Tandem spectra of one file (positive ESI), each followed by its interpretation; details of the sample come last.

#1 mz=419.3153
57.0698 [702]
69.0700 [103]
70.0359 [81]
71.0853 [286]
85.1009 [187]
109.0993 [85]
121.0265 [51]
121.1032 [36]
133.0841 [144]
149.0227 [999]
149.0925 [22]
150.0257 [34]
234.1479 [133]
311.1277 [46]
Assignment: Neutral formula C26H42O4 ([M+H]+); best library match Diisononyl phthalate, SMILES CC(C)CCCCCCOC(=O)c1ccccc1C(=O)OCCCCCCC(C)C. Regioisomers cannot be ruled out by MS2. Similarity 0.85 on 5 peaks. It comes off at 8.2 min.

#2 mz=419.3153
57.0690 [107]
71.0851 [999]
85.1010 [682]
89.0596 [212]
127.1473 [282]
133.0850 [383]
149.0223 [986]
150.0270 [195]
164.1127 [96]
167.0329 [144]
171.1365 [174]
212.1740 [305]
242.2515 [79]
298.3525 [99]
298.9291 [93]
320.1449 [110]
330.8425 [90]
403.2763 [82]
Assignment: Peaks explained: 167.0329 C8H7O4+, 149.0223 C8H5O3+, 127.1473 C9H19+, 85.1010 C6H13+, 71.0851 C5H11+, 57.0690 C4H9+. C26H43O4+; most likely C26H42O4 as [M+H]+. No structure assigned. Likely class: Benzene and substituted derivatives. It comes off at 8.2 min.
Chance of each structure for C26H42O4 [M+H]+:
- Diisononyl phthalate, CC(C)CCCCCCOC(=O)c1ccccc1C(=O)OCCCCCCC(C)C: 0.24
- Bis(3,5,5-trimethylhexyl) phthalate, CC(CCOC(=O)c1ccccc1C(=O)OCCC(C)CC(C)(C)C)CC(C)(C)C: 0.10
- bis(4,5,5-trimethylhexyl) benzene-1,2-dicarboxylate, CC(CCCOC(=O)c1ccccc1C(=O)OCCCC(C)C(C)(C)C)C(C)(C)C: 0.10
- bis(4,6-dimethylheptyl) benzene-1,2-dicarboxylate, CC(C)CC(C)CCCOC(=O)c1ccccc1C(=O)OCCCC(C)CC(C)C: 0.06
- bis(2,6-dimethylheptyl) benzene-1,2-dicarboxylate, CC(C)CCCC(C)COC(=O)c1ccccc1C(=O)OCC(C)CCCC(C)C: 0.06
- other: 0.44

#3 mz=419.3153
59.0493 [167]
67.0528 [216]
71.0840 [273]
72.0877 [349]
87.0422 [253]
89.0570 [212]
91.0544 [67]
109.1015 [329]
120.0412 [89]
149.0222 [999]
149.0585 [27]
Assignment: C26H43O4+; most likely C26H42O4 as [M+H]+. No structure assigned. Likely class: Benzene and substituted derivatives. It comes off at 8.2 min.
Chance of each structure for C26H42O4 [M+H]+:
- Diisononyl phthalate, CC(C)CCCCCCOC(=O)c1ccccc1C(=O)OCCCCCCC(C)C: 0.14
- bis(4,5-dimethylheptyl) benzene-1,2-dicarboxylate, CCC(C)C(C)CCCOC(=O)c1ccccc1C(=O)OCCCC(C)C(C)CC: 0.05
- Octyl decyl phthalate, CCCCCCCCCCOC(=O)c1ccccc1C(=O)OCCCCCCCC: 0.04
- Dinonyl phthalate, CCCCCCCCCOC(=O)c1ccccc1C(=O)OCCCCCCCCC: 0.03
- other: 0.74

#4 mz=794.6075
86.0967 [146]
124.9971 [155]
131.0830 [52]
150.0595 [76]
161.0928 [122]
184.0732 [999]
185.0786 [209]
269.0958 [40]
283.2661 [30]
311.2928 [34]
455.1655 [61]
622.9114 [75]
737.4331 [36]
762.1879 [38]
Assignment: [M+H]+ of PC O-38:5, C46H84NO7P (rule-based lipid annotation). It comes off at 8.2 min.

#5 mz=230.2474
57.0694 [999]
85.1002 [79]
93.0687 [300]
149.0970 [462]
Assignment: Ion formula C14H32NO+; adduct and structure open. It comes off at 8.2 min.

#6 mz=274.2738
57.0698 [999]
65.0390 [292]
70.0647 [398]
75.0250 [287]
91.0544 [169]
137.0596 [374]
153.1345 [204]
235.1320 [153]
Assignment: Ion formula C16H36NO2+; adduct and structure open. It comes off at 8.3 min.
Chance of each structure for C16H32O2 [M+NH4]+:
- Octyl octanoate, CCCCCCCCOC(=O)CCCCCCC: 0.30
- Hexyl decanoate, CCCCCCCCCC(=O)OCCCCCC: 0.13
- 6-methylheptyl octanoate, CCCCCCCC(=O)OCCCCCC(C)C: 0.04
- octyl 6-methylheptanoate, CCCCCCCCOC(=O)CCCCC(C)C: 0.03
- other: 0.50

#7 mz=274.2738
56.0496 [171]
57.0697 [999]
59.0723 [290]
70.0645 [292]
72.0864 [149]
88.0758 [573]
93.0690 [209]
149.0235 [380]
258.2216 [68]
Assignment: Fragments: 93.0690 C7H9+, 57.0697 C4H9+. Ion formula C16H36NO2+; adduct and structure open. It comes off at 8.5 min.

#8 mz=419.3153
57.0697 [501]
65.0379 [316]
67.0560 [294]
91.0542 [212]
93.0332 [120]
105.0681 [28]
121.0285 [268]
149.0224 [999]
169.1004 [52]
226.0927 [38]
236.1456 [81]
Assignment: C26H43O4+; most likely C26H42O4 as [M+H]+. No structure assigned. Likely class: Benzene and substituted derivatives. It comes off at 8.5 min.
Chance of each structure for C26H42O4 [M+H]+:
- Diisononyl phthalate, CC(C)CCCCCCOC(=O)c1ccccc1C(=O)OCCCCCCC(C)C: 0.25
- Bis(3,5,5-trimethylhexyl) phthalate, CC(CCOC(=O)c1ccccc1C(=O)OCCC(C)CC(C)(C)C)CC(C)(C)C: 0.09
- CC(C)CCCCCCCCOC(=O)c1ccccc1C(=O)OCCCCC(C)C: 0.09
- CC(C)CCCCCCCOC(=O)c1ccccc1C(=O)OCCCCCC(C)C: 0.07
- Octyl decyl phthalate, CCCCCCCCCCOC(=O)c1ccccc1C(=O)OCCCCCCCC: 0.05
- other: 0.45

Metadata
Organism or sample type: Tunicata
MS platform: 6545 Q-TOF LC/MS
Preparation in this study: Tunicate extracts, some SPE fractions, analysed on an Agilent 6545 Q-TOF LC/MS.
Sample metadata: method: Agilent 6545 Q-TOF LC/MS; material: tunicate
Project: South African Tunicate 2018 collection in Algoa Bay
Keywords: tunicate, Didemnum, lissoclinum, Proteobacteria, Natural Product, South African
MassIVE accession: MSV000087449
